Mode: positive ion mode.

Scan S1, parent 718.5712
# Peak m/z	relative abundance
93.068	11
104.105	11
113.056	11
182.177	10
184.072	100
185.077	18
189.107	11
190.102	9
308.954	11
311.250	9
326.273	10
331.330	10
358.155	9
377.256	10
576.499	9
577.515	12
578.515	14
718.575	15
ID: Level 3: PC O-32:1 | C40H80NO7P | [M+H]+. Sum composition; the individual chains are not resolved. RT = 8.5 min.
Assigned peaks: 718.575 C40H81NO7P+ precursor; 578.515 C36H68NO4+; 577.515 C37H69O4+; 184.072 C5H15NO4P+

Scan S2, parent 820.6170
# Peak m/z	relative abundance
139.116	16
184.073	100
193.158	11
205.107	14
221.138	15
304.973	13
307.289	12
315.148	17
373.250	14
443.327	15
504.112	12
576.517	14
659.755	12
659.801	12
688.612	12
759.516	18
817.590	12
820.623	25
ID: [M+H]+ of PC O-40:6, C48H86NO7P (rule-based lipid annotation). RT = 8.3 min.
Assigned peaks: 820.623 C48H87NO7P+ precursor; 443.327 C25H48O4P+; 315.148 C18H21NO4+•; 193.158 C13H21O+; 184.073 C5H15NO4P+

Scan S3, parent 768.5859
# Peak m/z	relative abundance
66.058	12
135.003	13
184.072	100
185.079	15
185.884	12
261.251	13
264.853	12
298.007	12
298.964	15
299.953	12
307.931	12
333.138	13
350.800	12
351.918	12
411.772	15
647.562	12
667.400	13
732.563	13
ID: ether phosphatidylcholine; PC O-36:4; C44H82NO7P; [M+H]+. RT = 11.5 min.
Assigned peaks: 184.072 C5H15NO4P+

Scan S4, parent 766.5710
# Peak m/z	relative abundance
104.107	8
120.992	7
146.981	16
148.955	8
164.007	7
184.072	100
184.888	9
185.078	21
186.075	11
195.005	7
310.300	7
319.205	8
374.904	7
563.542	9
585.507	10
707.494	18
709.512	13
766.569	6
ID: Composition C44H81NO7P+; not identified further. Likely class: Glycerophospholipids. Confidence 0.94. RT = 10.0 min.
Assigned peaks: 766.569 C44H81NO7P+ precursor; 709.512 C41H74O7P+; 195.005 C5H8O6P+; 184.072 C5H15NO4P+; 104.107 C5H14NO+

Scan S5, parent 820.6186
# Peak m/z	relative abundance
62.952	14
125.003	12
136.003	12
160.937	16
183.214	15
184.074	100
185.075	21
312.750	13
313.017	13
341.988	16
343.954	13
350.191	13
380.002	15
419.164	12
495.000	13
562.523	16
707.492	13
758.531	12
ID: Lipid: PC O-40:6 (C48H86NO7P, [M+H]+). RT = 8.3 min.
Assigned peaks: 707.492 C40H70NO7P+•; 350.191 C26H24N+; 184.074 C5H15NO4P+

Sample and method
Source: Homo sapiens
MS platform: maXis
Material: sputum
Method: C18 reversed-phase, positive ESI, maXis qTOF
Data set: Cross Sectional CF Sputum Samples
Repository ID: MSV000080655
